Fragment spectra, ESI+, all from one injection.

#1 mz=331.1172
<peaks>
331.1171 ... 100 C18H19O6+ precursor
313.1787 ... 6
299.0914 ... 6 C17H15O5+ loss of CH4O
271.0956 ... 8 C16H15O4+ loss of C2H4O2
253.0858 ... 13 C16H13O3+ loss of C2H6O3
243.1016 ... 7 C15H15O3+ loss of C3H4O3
239.0702 ... 6 C15H11O3+ loss of C3H8O3
238.0624 ... 8 C15H10O3+•
228.0776 ... 6 C14H12O3+•
225.0911 ... 9 C15H13O2+ loss of C3H6O4
212.0827 ... 6 C14H12O2+•
211.0753 ... 14 C14H11O2+ loss of C4H8O4
195.0799 ... 6 C14H11O+ loss of C4H8O5
189.1269 ... 7
183.0805 ... 11 C13H11O+ loss of C5H8O5
181.0646 ... 7 C13H9O+ loss of C5H10O5
167.0700 ... 6 C9H11O3+ loss of C9H8O3
165.0696 ... 7 C13H9+ loss of C5H10O6
161.0959 ... 5 C11H13O+ loss of C7H6O5
151.0754 ... 9 C9H11O2+ loss of C9H8O4
149.0597 ... 6 C9H9O2+ loss of C9H10O4
145.1011 ... 5 C11H13+ loss of C7H6O6
137.0597 ... 14 C8H9O2+ loss of C10H10O4
135.0803 ... 8 C9H11O+ loss of C9H8O5
121.0647 ... 5 C8H9O+
109.0646 ... 7 C7H9O+
99.0440 ... 9 C5H7O2+
95.0491 ... 6 C6H7O+
</peaks>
C18H19O6+; most likely C18H18O6 as [M+H]+. No structure assigned. Retention 3.7 min.

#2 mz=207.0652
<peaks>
207.0652 ... 100 C11H11O4+ precursor
192.0417 ... 13 C10H8O4+•
189.1273 ... 11
189.0908 ... 16
179.0702 ... 38 C10H11O3+ loss of CO
164.0468 ... 31 C9H8O3+•
161.1324 ... 6
161.0959 ... 14
161.0596 ... 7 C10H9O2+ loss of CH2O2
151.0753 ... 25 C9H11O2+ loss of C2O2
149.0961 ... 23
149.0230 ... 7 C8H5O3+ loss of C3H6O
147.1168 ... 9
147.0802 ... 11
147.0440 ... 28 C9H7O2+ loss of C2H4O2
136.0518 ... 13 C8H8O2+•
133.1013 ... 6
123.0802 ... 12 C8H11O+ loss of C3O3
123.0439 ... 9 C7H7O2+ loss of C4H4O2
121.0647 ... 13 C8H9O+ loss of C3H2O3
119.0854 ... 13 C9H11+ loss of C2O4
119.0491 ... 30 C8H7O+ loss of C3H4O3
109.0649 ... 7 C7H9O+ loss of C4H2O3
107.0854 ... 7 C8H11+ loss of C3O4
105.0698 ... 11 C8H9+ loss of C3H2O4
95.0491 ... 9 C6H7O+ loss of C5H4O3
93.0699 ... 11 C7H9+ loss of C4H2O4
91.0542 ... 22 C7H7+ loss of C4H4O4
</peaks>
Ion formula C11H11O4+; adduct and structure open. Retention 3.7 min.

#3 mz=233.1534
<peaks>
233.1534 ... 100 C15H21O2+ precursor
215.1428 ... 25 C15H19O+ loss of H2O
187.1476 ... 12 C14H19+ loss of CH2O2
175.1117 ... 53 C12H15O+ loss of C3H6O
175.0748 ... 17 C11H11O2+ loss of C4H10
173.1322 ... 26 C13H17+ loss of C2H4O2
173.0961 ... 25 C12H13O+ loss of C3H8O
163.1115 ... 11 C11H15O+ loss of C4H6O
159.1171 ... 13 C12H15+ loss of C3H6O2
157.1011 ... 15 C12H13+ loss of C3H8O2
147.1168 ... 16 C11H15+ loss of C4H6O2
147.0804 ... 13 C10H11O+ loss of C5H10O
145.1009 ... 26 C11H13+ loss of C4H8O2
145.0648 ... 14 C10H9O+ loss of C5H12O
137.0961 ... 14 C9H13O+ loss of C6H8O
135.0803 ... 14 C9H11O+ loss of C6H10O
133.1010 ... 16 C10H13+ loss of C5H8O2
131.0853 ... 14 C10H11+ loss of C5H10O2
123.0807 ... 14 C8H11O+ loss of C7H10O
123.0439 ... 12 C7H7O2+ loss of C8H14
121.0645 ... 13 C8H9O+ loss of C7H12O
119.0855 ... 23 C9H11+ loss of C6H10O2
109.0648 ... 14 C7H9O+ loss of C8H12O
107.0857 ... 14 C8H11+ loss of C7H10O2
105.0699 ... 24 C8H9+ loss of C7H12O2
95.0852 ... 12 C7H11+ loss of C8H10O2
93.0698 ... 12 C7H9+ loss of C8H12O2
91.0540 ... 11 C7H7+ loss of C8H14O2
</peaks>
Ion formula C15H21O2+; adduct and structure open. Retention 3.7 min.

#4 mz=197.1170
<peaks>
197.1165 ... 12 C11H17O3+ precursor
182.1087 ... 11
182.0575 ... 9
179.1064 ... 17 C11H15O2+ loss of H2O
169.1014 ... 13
165.0545 ... 12
155.0852 ... 16
151.1117 ... 14 C10H15O+ loss of CH2O2
151.0752 ... 46 C9H11O2+ loss of C2H6O
137.0961 ... 16 C9H13O+ loss of C2H4O2
137.0600 ... 26 C8H9O2+ loss of C3H8O
133.1010 ... 10 C10H13+ loss of CH2O2 + H2O
133.0282 ... 9
123.0803 ... 100 C8H11O+ loss of C3H6O2
109.1013 ... 10 C8H13+ loss of C3H4O3
109.0648 ... 33 C7H9O+ loss of C4H8O2
107.0854 ... 11 C8H11+ loss of C3H6O3
105.0699 ... 32 C8H9+ loss of C3H8O3
99.0439 ... 24 C5H7O2+ loss of C6H10O
95.0855 ... 29 C7H11+ loss of C4H6O3
95.0490 ... 11 C6H7O+ loss of C5H10O2
93.0699 ... 10 C7H9+ loss of C4H8O3
91.0541 ... 16 C7H7+ loss of C4H10O3
81.0700 ... 14 C6H9+ loss of C5H8O3
79.0543 ... 12 C6H7+ loss of C5H10O3
71.0493 ... 8 C4H7O+ loss of C7H10O2
69.0338 ... 8 C4H5O+ loss of C7H12O2
67.0545 ... 10 C5H7+ loss of C6H10O3
</peaks>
Ion formula C11H17O3+; adduct and structure open. Retention 3.7 min.

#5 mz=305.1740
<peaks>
305.1743 ... 100 C18H25O4+ precursor
287.1638 ... 48 C18H23O3+ loss of H2O
269.1537 ... 18 C18H21O2+ loss of 2 H2O
245.1537 ... 19 C16H21O2+ loss of C2H4O2
187.1119 ... 16 C13H15O+ loss of C5H10O3
165.0911 ... 15 C10H13O2+ loss of C8H12O2
163.1120 ... 19 C11H15O+ loss of C7H10O3
161.0961 ... 33 C11H13O+ loss of C7H12O3
145.1011 ... 20 C11H13+ loss of C7H12O4
137.0963 ... 16 C9H13O+ loss of C9H12O3
137.0596 ... 18 C8H9O2+ loss of C10H16O2
135.0803 ... 37 C9H11O+ loss of C9H14O3
133.1012 ... 16 C10H13+ loss of C8H12O4
131.0855 ... 17 C10H11+ loss of C8H14O4
125.0597 ... 18 C7H9O2+ loss of C11H16O2
123.0798 ... 30 C8H11O+ loss of C10H14O3
121.0646 ... 20 C8H9O+ loss of C10H16O3
119.0855 ... 19 C9H11+ loss of C9H14O4
109.0649 ... 29 C7H9O+ loss of C11H16O3
107.0853 ... 20 C8H11+ loss of C10H14O4
105.0696 ... 23 C8H9+
99.0440 ... 23 C5H7O2+
97.0649 ... 15 C6H9O+
95.0855 ... 25 C7H11+
95.0491 ... 21 C6H7O+
93.0699 ... 15 C7H9+
81.0700 ... 19 C6H9+
69.0338 ... 18 C4H5O+
</peaks>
Ion formula C18H25O4+; adduct and structure open. Another ion of the same compound would help confirm this. Retention 3.8 min.

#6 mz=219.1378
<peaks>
219.1376 ... 100 C14H19O2+ precursor
201.1267 ... 20 C14H17O+ loss of H2O
201.0908 ... 18
191.1426 ... 10 C13H19O+ loss of CO
191.1062 ... 16 C12H15O2+ loss of C2H4
189.0909 ... 37 C12H13O2+ loss of C2H6
178.0641 ... 20
177.1270 ... 15 C12H17O+ loss of C2H2O
177.0906 ... 14 C11H13O2+ loss of C3H6
175.0753 ... 33 C11H11O2+ loss of C3H8
174.0670 ... 14
173.1327 ... 20 C13H17+ loss of CH2O2
161.0963 ... 29 C11H13O+ loss of C3H6O
159.1167 ... 36 C12H15+ loss of C2H4O2
159.0806 ... 34 C11H11O+ loss of C3H8O
149.0959 ... 12 C10H13O+ loss of C4H6O
145.1012 ... 17 C11H13+ loss of C3H6O2
141.0696 ... 10 C11H9+ loss of C3H10O2
135.0805 ... 18 C9H11O+ loss of C5H8O
133.1011 ... 13 C10H13+ loss of C4H6O2
131.0854 ... 29 C10H11+ loss of C4H8O2
123.0803 ... 9 C8H11O+ loss of C6H8O
121.0648 ... 12 C8H9O+ loss of C6H10O
119.0853 ... 11 C9H11+ loss of C5H8O2
107.0858 ... 13 C8H11+ loss of C6H8O2
107.0491 ... 18 C7H7O+ loss of C7H12O
105.0698 ... 15 C8H9+ loss of C6H10O2
81.0699 ... 10 C6H9+ loss of C8H10O2
</peaks>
Ion formula C14H19O2+; adduct and structure open. Retention 3.7 min.

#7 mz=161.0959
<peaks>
161.0961 ... 100 C11H13O+ precursor
146.0726 ... 7 C10H10O+•
143.0855 ... 9 C11H11+ loss of H2O
133.1011 ... 22 C10H13+ loss of CO
133.0648 ... 25 C9H9O+ loss of C2H4
131.0857 ... 3 C10H11+ loss of CH2O
128.0619 ... 4
119.0856 ... 23 C9H11+ loss of C2H2O
117.0695 ... 3 C9H9+ loss of C2H4O
115.0542 ... 8 C9H7+ loss of C2H6O
107.0488 ... 3 C7H7O+ loss of C4H6
105.0699 ... 66 C8H9+ loss of C3H4O
103.0542 ... 5 C8H7+ loss of C3H6O
93.0700 ... 3 C7H9+ loss of C4H4O
91.0542 ... 12 C7H7+ loss of C4H6O
81.0699 ... 3 C6H9+ loss of C5H4O
79.0544 ... 6 C6H7+ loss of C5H6O
</peaks>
Ion formula C11H13O+; adduct and structure open. Retention 3.8 min.

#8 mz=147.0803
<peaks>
147.0803 ... 100 C10H11O+ precursor
132.0568 ... 4 C9H8O+•
130.0288 ... 2
129.0699 ... 3 C10H9+ loss of H2O
120.0886 ... 2
119.0855 ... 32 C9H11+ loss of CO
119.0491 ... 3 C8H7O+ loss of C2H4
117.0698 ... 2 C9H9+ loss of CH2O
107.0490 ... 7 C7H7O+ loss of C3H4
105.0698 ... 14 C8H9+ loss of C2H2O
91.0542 ... 16 C7H7+ loss of C3H4O
</peaks>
Ion formula C10H11O+; adduct and structure open. Retention 3.8 min.

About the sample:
Organism: Homo sapiens
Acquired on: Q Exactive
Preparation in this study: Stool extracted with ethanol-water (9:1); reverse-phase C18 LC-MS/MS on a Q Exactive, positive electrospray mode, 5 uL injection.
Study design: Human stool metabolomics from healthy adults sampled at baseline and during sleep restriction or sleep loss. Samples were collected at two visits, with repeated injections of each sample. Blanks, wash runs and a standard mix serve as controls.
Run details: material: stool; extract: ethanol-water (9:1); treatment: baseline (normal sleep); time: visit 2; method: C18 reverse phase, positive mode, Q Exactive
Project: ONR Primary - Stool
